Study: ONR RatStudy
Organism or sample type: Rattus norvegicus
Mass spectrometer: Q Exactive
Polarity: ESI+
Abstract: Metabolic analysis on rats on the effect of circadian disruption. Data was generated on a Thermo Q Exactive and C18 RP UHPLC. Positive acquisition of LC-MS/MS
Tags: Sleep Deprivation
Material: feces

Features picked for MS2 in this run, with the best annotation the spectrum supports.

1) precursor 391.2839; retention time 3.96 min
355.2632 (100%) "C24H35O2+ (2 H2O lost)", 159.1168 (31%) "C12H15+", 356.2663 (28%), 337.2521 (28%) "C24H33O+ (3 H2O lost)", 373.2735 (21%) "C24H37O3+ (H2O lost)", 161.1324 (18%) "C12H17+", 147.1167 (17%) "C11H15+", 173.1324 (13%) "C13H17+", 81.0700 (12%) "C6H9+", 135.1167 (11%) "C10H15+",
133.1011 (11%) "C10H13+", 145.1011 (10%) "C11H13+", 213.1637 (10%) "C16H21+ (C8H18O4 lost)", 95.0855 (10%) "C7H11+", 109.1011 (10%) "C8H13+", 199.1479 (9%) "C15H19+ (C9H20O4 lost)", 107.0854 (9%) "C8H11+", 121.1011 (9%), 119.0855 (9%) "C9H11+", 105.0698 (8%) "C8H9+",
319.2417 (8%) "C24H31+ (H8O4 lost)", 175.1480 (8%) "C13H19+"
Assignment: Likely formula C24H38O4 ([M+H]+, ion C24H39O4+). Class: Steroids and steroid derivatives. Confidence 0.81.
Candidates for C24H38O4 [M+H]+, with the chance of each: 3beta,6beta-Dihydroxychol-4-en-24-oic Acid, CC(CCC(=O)O)C1CCC2C3CC(O)C4=CC(O)CCC4(C)C3CCC12C: 6%; 3beta,7beta-Dihydroxychol-5-en-24-oic Acid, CC(CCC(=O)O)C1CCC2C3C(O)C=C4CC(O)CCC4(C)C3CCC12C: 6%; something else: 88%

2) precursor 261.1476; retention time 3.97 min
147.0803 (100%) "C10H11O+ (C6H10O2 lost)", 261.1482 (41%) "C16H21O3+ (precursor)", 243.1377 (20%) "C16H19O2+ (H2O lost)", 148.0836 (12%), 215.1431 (10%) "C15H19O+ (CH2O2 lost)", 135.0803 (9%) "C9H11O+ (C7H10O2 lost)", 119.0855 (8%) "C9H11+ (C7H10O3 lost)", 225.1274 (5%) "C16H17O+ (2 H2O lost)", 123.0803 (5%) "C8H11O+ (C8H10O2 lost)", 121.0647 (5%) "C8H9O+ (C8H12O2 lost)"
Assignment: Composition C16H21O3+; not identified further. Confidence 1.00.

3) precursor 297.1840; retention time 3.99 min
297.1842 (100%) "C20H25O2+ (precursor)", 145.1011 (69%) "C11H13+ (C9H12O2 lost)", 251.1793 (50%) "C19H23+ (CH2O2 lost)", 95.0855 (30%) "C7H11+", 195.1168 (29%) "C15H15+ (C5H10O2 lost)", 81.0700 (28%) "C6H9+", 279.2315 (22%), 236.1556 (18%) "C18H20+•", 209.1326 (17%) "C16H17+ (C4H8O2 lost)", 67.0546 (17%) "C5H7+",
93.0699 (16%) "C7H9+", 131.0854 (15%) "C10H11+ (C10H14O2 lost)", 109.1012 (14%) "C8H13+ (C12H12O2 lost)", 107.0855 (13%) "C8H11+ (C12H14O2 lost)", 282.1611 (13%) "C19H22O2+•", 252.1826 (12%), 123.1168 (11%) "C9H15+ (C11H10O2 lost)", 133.1011 (11%) "C10H13+ (C10H12O2 lost)", 121.1010 (10%), 157.1012 (10%) "C12H13+ (C8H12O2 lost)",
69.0702 (9%) "C5H9+", 169.1011 (9%) "C13H13+ (C7H12O2 lost)"
Assignment: Composition C20H25O2+; not identified further. Confidence 1.00.

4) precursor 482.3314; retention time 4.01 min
75.0266 (100%) "C3H7S+", 446.3085 (34%) "C27H44NO2S+ (2 H2O lost)", 429.2996 (33%), 411.2888 (32%), 92.0528 (30%) "C3H10NS+", 428.2971 (25%) "C27H42NOS+ (3 H2O lost)", 337.2520 (15%) "C24H33O+ (C3H15NO3S lost)", 95.0855 (15%) "C7H11+", 174.0947 (14%) "C8H16NOS+", 393.2778 (14%),
159.1168 (13%) "C12H15+", 107.0855 (13%) "C8H11+", 447.3083 (12%), 121.1012 (12%), 145.1012 (11%) "C11H13+", 147.1169 (11%) "C11H15+", 109.1012 (11%) "C8H13+", 81.0701 (11%) "C6H9+", 119.0855 (11%) "C9H11+", 133.1012 (10%) "C10H13+",
213.1635 (10%) "C16H21+", 211.1482 (9%) "C16H19+"
Assignment: Likely formula C27H47NO4S ([M+H]+, ion C27H48NO4S+). Class: Steroids and steroid derivatives. Confidence 0.95.
Candidates for C27H47NO4S [M+H]+, with the chance of each: CSCCNC(=O)CCC(C)C1CCC2C3C(O)CC4CC(O)CCC4(C)C3CC(O)C12C: 45%; CSCCNC(=O)CCC(C)C1CCC2C3C(O)C(O)C4CC(O)CCC4(C)C3CCC12C: 14%; CSCCNC(=O)CCC(C)C1C(O)CC2C3C(O)CC4CC(O)CCC4(C)C3CCC21C (in silico): 3%; something else: 38%

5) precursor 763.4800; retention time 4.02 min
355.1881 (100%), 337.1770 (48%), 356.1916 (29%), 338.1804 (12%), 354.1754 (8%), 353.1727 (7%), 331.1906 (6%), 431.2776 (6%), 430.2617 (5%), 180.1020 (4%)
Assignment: Unassigned.

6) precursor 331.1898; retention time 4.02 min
313.1790 (100%) "C20H25O3+ (H2O lost)", 331.1899 (88%) "C20H27O4+ (precursor)", 159.0805 (64%) "C11H11O+ (C9H16O3 lost)", 203.1065 (59%) "C13H15O2+ (C7H12O2 lost)", 267.1740 (37%) "C19H23O+ (CH2O2 + H2O lost)", 269.1895 (36%) "C19H25O+ (CH2O3 lost)", 285.1480 (29%) "C18H21O3+ (C2H6O lost)", 314.1824 (27%), 315.1952 (18%), 145.0647 (17%) "C10H9O+ (C10H18O3 lost)",
251.1793 (14%) "C19H23+ (CH4O4 lost)", 239.1430 (14%) "C17H19O+ (C3H8O3 lost)", 133.0648 (12%) "C9H9O+ (C11H18O3 lost)", 185.0960 (10%) "C13H13O+ (C7H14O3 lost)", 204.1102 (9%), 160.0838 (8%), 268.1771 (8%), 285.1838 (7%) "C19H25O2+ (CH2O2 lost)", 163.0753 (7%) "C10H11O2+ (C10H16O2 lost)", 225.1275 (7%) "C16H17O+ (C4H10O3 lost)",
286.1515 (6%), 171.1168 (6%) "C13H15+ (C7H12O4 lost)"
Assignment: Composition C20H27O4+; not identified further. Class: Prenol lipids. Confidence 1.00.

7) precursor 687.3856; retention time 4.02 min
355.1881 (100%), 337.1771 (45%) "C20H26NaO3+", 356.1914 (22%), 338.1804 (10%)
Assignment: Composition C40H56NaO8+; not identified further. Confidence 0.96.

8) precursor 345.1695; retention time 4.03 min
217.0861 (100%) "C13H13O3+ (C7H12O2 lost)", 345.1698 (48%) "C20H25O5+ (precursor)", 299.1634 (14%) "C19H23O3+ (CH2O2 lost)", 218.0894 (14%), 253.1585 (8%) "C18H21O+ (C2H4O4 lost)", 283.1686 (8%) "C19H23O2+ (CH2O3 lost)", 229.0859 (7%) "C14H13O3+ (C6H12O2 lost)", 177.0546 (7%) "C10H9O3+ (C10H16O2 lost)", 243.1014 (6%) "C15H15O3+ (C5H10O2 lost)", 157.1012 (6%) "C12H13+ (C8H12O5 lost)"
Assignment: Likely formula C20H24O5 ([M+H]+, ion C20H25O5+). Confidence 1.00.
Candidates for C20H24O5 [M+H]+, with the chance of each: CC(C(=O)O)c1ccc2c(c1)C(=O)CC1C(C)(C(=O)O)CCCC21C (in silico): 19%; CC1(C(=O)O)CCCC2(C)C3=C(CCC12)C(=O)C1=C(CC3)C(=O)OC1: 5%; something else: 76%

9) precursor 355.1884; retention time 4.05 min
337.1770 (100%) "C20H26NaO3+ (H2O lost)", 355.1876 (81%) "C20H28NaO4+ (precursor)", 159.1168 (42%) "C12H15+ (C8H13NaO4 lost)", 81.0700 (25%) "C6H9+", 145.1011 (22%) "C11H13+", 161.1326 (22%) "C12H17+ (C8H11NaO4 lost)", 338.1803 (22%), 105.0698 (21%) "C8H9+", 147.1167 (20%) "C11H15+", 133.1011 (20%) "C10H13+",
95.0855 (18%) "C7H11+", 337.2493 (18%), 107.0855 (17%) "C8H11+", 173.1324 (16%) "C13H17+ (C7H11NaO4 lost)", 121.1011 (16%), 119.0855 (15%) "C9H11+", 213.1637 (15%) "C16H21+ (C4H7NaO4 lost)", 199.1479 (14%) "C15H19+ (C5H9NaO4 lost)", 135.1166 (13%) "C10H15+", 131.0855 (13%) "C10H11+",
109.1011 (13%) "C8H13+", 93.0699 (12%) "C7H9+"
Assignment: Likely formula C20H28O4 ([M+Na]+, ion C20H28NaO4+). Confidence 0.94.

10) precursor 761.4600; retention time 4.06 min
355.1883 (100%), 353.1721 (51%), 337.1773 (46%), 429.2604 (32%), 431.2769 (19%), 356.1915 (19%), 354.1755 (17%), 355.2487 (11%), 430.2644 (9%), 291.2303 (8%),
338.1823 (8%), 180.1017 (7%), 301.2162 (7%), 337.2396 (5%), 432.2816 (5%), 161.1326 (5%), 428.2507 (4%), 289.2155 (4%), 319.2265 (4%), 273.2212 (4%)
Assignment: No annotation.

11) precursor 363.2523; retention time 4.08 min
327.2314 (100%) "C22H31O2+ (2 H2O lost)", 345.2424 (77%) "C22H33O3+ (H2O lost)", 159.1168 (57%) "C12H15+", 253.1947 (55%), 271.2052 (37%), 328.2348 (29%), 105.0699 (24%) "C8H9+", 133.1011 (22%) "C10H13+", 309.2202 (22%) "C22H29O+ (3 H2O lost)", 346.2455 (21%),
299.2359 (18%), 161.1324 (17%) "C12H17+", 121.1011 (17%), 363.2529 (17%) "C22H35O4+ (precursor)", 281.2255 (17%) "C21H29+ (CH6O4 lost)", 147.1167 (16%) "C11H15+", 173.1324 (15%) "C13H17+ (C9H18O4 lost)", 145.1011 (15%) "C11H13+", 81.0700 (14%) "C6H9+", 165.0910 (13%) "C10H13O2+ (C12H22O2 lost)",
254.1984 (13%), 131.0854 (12%) "C10H11+"
Assignment: Level 3: related to the [M+H]+ ion of Digitoxigenin, CC12CCC(O)CC1CCC1C2CCC2(C)C(C3=CC(=O)OC3)CCC12O, with -C (-12.0000 Da). Ion C22H35O4+, neutral C22H34O4. The scaffold is a hypothesis.

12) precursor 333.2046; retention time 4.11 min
269.1896 (100%) "C19H25O+ (CH2O2 + H2O lost)", 315.1951 (57%) "C20H27O3+ (H2O lost)", 121.1011 (40%), 333.2055 (37%) "C20H29O4+ (precursor)", 175.1117 (37%) "C12H15O+ (C8H14O3 lost)", 149.0961 (33%) "C10H13O+ (C10H16O3 lost)", 287.1999 (33%) "C19H27O2+ (CH2O2 lost)", 227.1430 (29%) "C16H19O+ (C4H10O3 lost)", 145.1011 (26%) "C11H13+ (C9H16O4 lost)", 270.1930 (26%),
95.0855 (22%) "C7H11+", 147.0804 (19%) "C10H11O+ (C10H18O3 lost)", 241.1949 (17%) "C18H25+ (C2H4O4 lost)", 243.2107 (16%) "C18H27+ (C2H2O4 lost)", 109.1011 (16%) "C8H13+", 107.0855 (15%) "C8H11+", 147.1167 (14%) "C11H15+ (C9H14O4 lost)", 159.1169 (14%) "C12H15+ (C8H14O4 lost)", 81.0700 (14%) "C6H9+", 316.1983 (13%),
135.1167 (13%) "C10H15+ (C10H14O4 lost)", 123.1169 (12%) "C9H15+"
Assignment: Composition C20H29O4+; not identified further. Confidence 1.00.

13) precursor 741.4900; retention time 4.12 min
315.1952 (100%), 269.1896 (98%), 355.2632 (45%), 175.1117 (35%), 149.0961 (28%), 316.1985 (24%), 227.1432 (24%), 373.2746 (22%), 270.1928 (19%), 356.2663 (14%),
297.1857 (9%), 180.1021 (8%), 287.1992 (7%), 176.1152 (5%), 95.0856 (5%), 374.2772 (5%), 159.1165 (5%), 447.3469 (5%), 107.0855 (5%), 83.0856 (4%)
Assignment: Not annotated.

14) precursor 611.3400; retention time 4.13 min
343.1654 (100%) "C19H23N2O4+", 486.2601 (69%) "C26H36N3O6+ (C7H11NO lost)", 468.2493 (62%) "C26H34N3O5+ (C7H13NO2 lost)", 180.1019 (56%) "C10H14NO2+", 361.1758 (52%) "C19H25N2O5+", 150.0913 (34%) "C9H12NO+", 344.1702 (27%), 301.1537 (26%) "C17H21N2O3+", 487.2623 (19%), 469.2522 (19%),
126.0915 (18%) "C7H12NO+", 166.0862 (16%) "C9H12NO2+", 303.1700 (15%) "C17H23N2O3+", 83.0857 (14%) "C6H11+", 611.3486 (13%) "C33H47N4O7+ (precursor)", 362.1797 (10%), 168.1017 (8%) "C9H14NO2+", 164.0701 (8%) "C9H10NO2+", 55.0548 (7%) "C4H7+", 593.3293 (6%),
426.2399 (6%) "C24H32N3O4+ (C9H15NO3 lost)", 408.2308 (6%)
Assignment: Likely formula C33H46N4O7 ([M+H]+, ion C33H47N4O7+). Confidence 0.96.

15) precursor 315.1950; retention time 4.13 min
269.1895 (100%) "C19H25O+ (CH2O2 lost)", 315.1948 (60%) "C20H27O3+ (precursor)", 175.1117 (44%) "C12H15O+ (C8H12O2 lost)", 252.2683 (43%), 270.2787 (39%), 227.1432 (33%) "C16H19O+ (C4H8O2 lost)", 149.0961 (30%) "C10H13O+ (C10H14O2 lost)", 270.1930 (24%), 187.0752 (19%) "C12H11O2+ (C8H16O lost)", 298.2733 (17%),
213.1273 (16%) "C15H17O+ (C5H10O2 lost)", 95.0855 (13%) "C7H11+", 251.1793 (12%) "C19H23+ (CH2O2 + H2O lost)", 171.0805 (10%) "C12H11O+ (C8H16O2 lost)", 297.1843 (9%) "C20H25O2+ (H2O lost)", 133.0648 (9%) "C9H9O+ (C11H18O2 lost)", 83.0856 (9%) "C6H11+", 81.0700 (8%) "C6H9+", 199.1115 (6%) "C14H15O+ (C6H12O2 lost)", 228.1466 (6%),
176.1150 (6%), 187.1112 (6%) "C13H15O+ (C7H12O2 lost)"
Assignment: Likely formula C20H26O3 ([M+H]+, ion C20H27O3+). Confidence 0.91.

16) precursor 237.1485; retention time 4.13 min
95.0855 (100%) "C7H11+ (C7H10O3 lost)", 109.1012 (71%) "C8H13+ (C6H8O3 lost)", 237.1477 (53%) "C14H21O3+ (precursor)", 178.1226 (43%), 121.1011 (40%), 81.0701 (34%) "C6H9+ (C8H12O3 lost)", 181.0860 (31%) "C10H13O3+ (C4H8 lost)", 123.1167 (26%) "C9H15+ (C5H6O3 lost)", 135.0804 (21%) "C9H11O+ (C5H10O2 lost)", 107.0855 (20%) "C8H11+ (C6H10O3 lost)",
137.1324 (16%) "C10H17+ (C4H4O3 lost)", 177.1637 (13%), 195.1380 (13%) "C12H19O2+ (C2H2O lost)", 219.1387 (12%) "C14H19O2+ (H2O lost)", 177.1277 (11%) "C12H17O+ (C2H4O2 lost)", 93.0699 (10%) "C7H9+ (C7H12O3 lost)", 83.0856 (10%) "C6H11+ (C8H10O3 lost)", 67.0546 (9%) "C5H7+ (C9H14O3 lost)", 219.1740 (9%), 69.0702 (9%) "C5H9+ (C9H12O3 lost)",
201.1269 (9%) "C14H17O+ (2 H2O lost)", 135.1168 (8%) "C10H15+ (C4H6O3 lost)"
Assignment: Composition C14H21O3+; not identified further. Confidence 0.99.

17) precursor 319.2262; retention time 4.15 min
273.2208 (100%) "C19H29O+ (CH2O2 lost)", 319.2253 (83%) "C20H31O3+ (precursor)", 255.2105 (48%) "C19H27+ (CH2O2 + H2O lost)", 301.2151 (45%) "C20H29O2+ (H2O lost)", 177.0910 (38%) "C11H13O2+ (C9H18O lost)", 109.1012 (37%) "C8H13+", 147.1168 (35%) "C11H15+ (C9H16O3 lost)", 81.0701 (34%) "C6H9+", 193.1222 (30%) "C12H17O2+ (C8H14O lost)", 95.0856 (26%) "C7H11+",
123.1169 (25%) "C9H15+ (C11H16O3 lost)", 133.1011 (25%) "C10H13+ (C10H18O3 lost)", 121.1011 (25%), 139.1117 (25%) "C9H15O+ (C11H16O2 lost)", 274.2240 (24%), 107.0856 (23%) "C8H11+", 149.1325 (23%) "C11H17+ (C9H14O3 lost)", 199.1482 (20%) "C15H19+ (C5H12O3 lost)", 215.1794 (18%) "C16H23+ (C4H8O3 lost)", 93.0699 (18%) "C7H9+",
135.1167 (16%) "C10H15+ (C10H16O3 lost)", 159.1167 (16%) "C12H15+ (C8H16O3 lost)"
Assignment: Composition C20H31O3+; not identified further. Confidence 1.00.

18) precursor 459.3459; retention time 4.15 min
149.0962 (100%) "C10H13O+", 95.0856 (99%) "C7H11+", 109.1012 (83%) "C8H13+", 159.1170 (76%) "C12H15+", 81.0701 (75%) "C6H9+", 107.0855 (65%) "C8H11+", 145.1012 (51%) "C11H13+", 121.1012 (49%), 135.1168 (49%) "C10H15+", 161.1324 (47%) "C12H17+",
133.1012 (45%) "C10H13+", 123.1168 (45%) "C9H15+", 147.1166 (44%) "C11H15+", 423.3327 (43%), 93.0701 (41%) "C7H9+", 173.1324 (40%) "C13H17+", 69.0702 (37%) "C5H9+", 119.0855 (34%) "C9H11+", 105.0699 (33%) "C8H9+", 175.1479 (30%) "C13H19+",
441.2904 (29%), 149.1325 (29%) "C11H17+"
Assignment: Ion formula probably C29H47O4+. Confidence 0.52.

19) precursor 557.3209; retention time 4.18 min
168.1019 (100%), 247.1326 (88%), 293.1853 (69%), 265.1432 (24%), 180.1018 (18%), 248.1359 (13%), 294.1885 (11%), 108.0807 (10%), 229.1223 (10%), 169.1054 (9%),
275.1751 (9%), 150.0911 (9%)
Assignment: No annotation.

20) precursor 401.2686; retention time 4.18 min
147.1167 (100%) "C11H15+", 383.2570 (80%) "C25H35O3+ (H2O lost)", 159.1169 (67%) "C12H15+", 145.1012 (58%) "C11H13+", 107.0855 (57%) "C8H11+", 165.1274 (56%), 81.0700 (56%) "C6H9+", 121.1011 (53%), 365.2487 (51%) "C25H33O2+ (2 H2O lost)", 95.0855 (46%) "C7H11+",
109.1011 (45%) "C8H13+", 119.0854 (44%) "C9H11+", 133.1011 (42%) "C10H13+", 173.1326 (37%) "C13H17+", 161.1323 (37%) "C12H17+", 93.0699 (35%) "C7H9+", 401.2658 (34%) "C25H37O4+ (precursor)", 171.1168 (34%), 99.0805 (31%), 157.1014 (30%) "C12H13+",
135.1169 (30%) "C10H15+", 105.0698 (29%) "C8H9+"
Assignment: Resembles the [M+H-2H2O]+ spectrum of Muricholic acid (CC(CCC(=O)O)C1CCC2C3C(O)C(O)C4CC(O)CCC4(C)C3CCC12C, m/z 373.2737); the precursor differs by +CO. That gives C25H37O4+. The scaffold is a hypothesis.

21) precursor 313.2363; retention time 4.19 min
295.2260 (100%) "C18H31O3+ (H2O lost)", 141.1273 (68%), 277.2157 (65%) "C18H29O2+ (2 H2O lost)", 99.0804 (46%) "C6H11O+", 71.0858 (43%) "C5H11+", 169.1222 (32%) "C10H17O2+ (C8H16O2 lost)", 81.0700 (27%) "C6H9+", 109.1012 (25%) "C8H13+", 67.0546 (25%) "C5H7+", 135.1167 (24%) "C10H15+ (C8H18O4 lost)",
107.0855 (22%) "C8H11+", 296.2291 (22%), 95.0855 (22%) "C7H11+", 125.0960 (19%) "C8H13O+ (C10H20O3 lost)", 93.0699 (18%) "C7H9+", 163.1117 (18%) "C11H15O+ (C7H18O3 lost)", 83.0857 (17%) "C6H11+", 161.1325 (17%) "C12H17+ (C6H16O4 lost)", 133.1010 (17%) "C10H13+ (C8H20O4 lost)", 97.1011 (17%) "C7H13+",
189.1122 (17%), 121.1011 (16%)
Assignment: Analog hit: FA 18:2;O | [M+H]+ | delta +15.9949 | +O. So [M+H]+ of C18H32O4. The formula is firmer than the structure.

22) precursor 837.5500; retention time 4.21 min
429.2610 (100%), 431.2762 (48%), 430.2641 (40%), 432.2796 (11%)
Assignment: No confident match or formula.

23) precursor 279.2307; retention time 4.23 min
95.0855 (100%) "C7H11+ (C11H20O2 lost)", 81.0700 (94%) "C6H9+ (C12H22O2 lost)", 67.0546 (71%) "C5H7+", 109.1012 (37%) "C8H13+ (C10H18O2 lost)", 149.0233 (33%), 279.2314 (28%) "C18H31O2+ (precursor)", 123.1167 (27%) "C9H15+ (C9H16O2 lost)", 137.1323 (18%) "C10H17+ (C8H14O2 lost)", 173.1324 (14%), 107.0854 (13%) "C8H11+ (C10H20O2 lost)",
121.1011 (11%), 93.0699 (10%) "C7H9+ (C11H22O2 lost)", 57.0704 (10%) "C4H9+", 69.0702 (10%) "C5H9+", 149.1326 (9%) "C11H17+ (C7H14O2 lost)", 135.1166 (8%) "C10H15+ (C8H16O2 lost)", 83.0856 (8%) "C6H11+ (C12H20O2 lost)", 131.0854 (8%) "C10H11+ (C8H20O2 lost)", 96.0888 (7%), 119.0855 (7%) "C9H11+ (C9H20O2 lost)",
79.0544 (6%) "C6H7+", 55.0548 (6%) "C4H7+"
Assignment: Composition C18H31O2+; not identified further. Confidence 1.00.

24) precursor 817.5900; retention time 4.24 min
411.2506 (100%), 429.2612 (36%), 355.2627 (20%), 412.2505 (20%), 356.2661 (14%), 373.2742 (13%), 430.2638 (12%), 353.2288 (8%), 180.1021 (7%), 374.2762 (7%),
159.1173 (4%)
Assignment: Unknown.

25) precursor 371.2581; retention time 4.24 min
371.2578 (100%) "C24H35O3+ (precursor)", 353.2475 (76%) "C24H33O2+ (H2O lost)", 335.2366 (38%) "C24H31O+ (2 H2O lost)", 354.2510 (22%), 159.1168 (19%) "C12H15+", 157.1012 (19%) "C12H13+", 175.1117 (17%) "C12H15O+ (C12H20O2 lost)", 177.1273 (14%) "C12H17O+ (C12H18O2 lost)", 147.1167 (14%) "C11H15+", 95.0855 (13%) "C7H11+",
81.0710 (13%), 145.1010 (13%) "C11H13+", 133.1010 (12%) "C10H13+", 211.1480 (12%) "C16H19+ (C8H16O3 lost)", 107.0855 (12%) "C8H11+", 336.2399 (11%), 119.0854 (10%) "C9H11+", 135.1166 (10%) "C10H15+", 171.1168 (10%) "C13H15+", 93.0709 (9%),
121.1011 (9%), 197.1321 (8%) "C15H17+ (C9H18O3 lost)"
Assignment: Composition C24H35O3+; not identified further. Possibly formed in the source. Confidence 1.00.
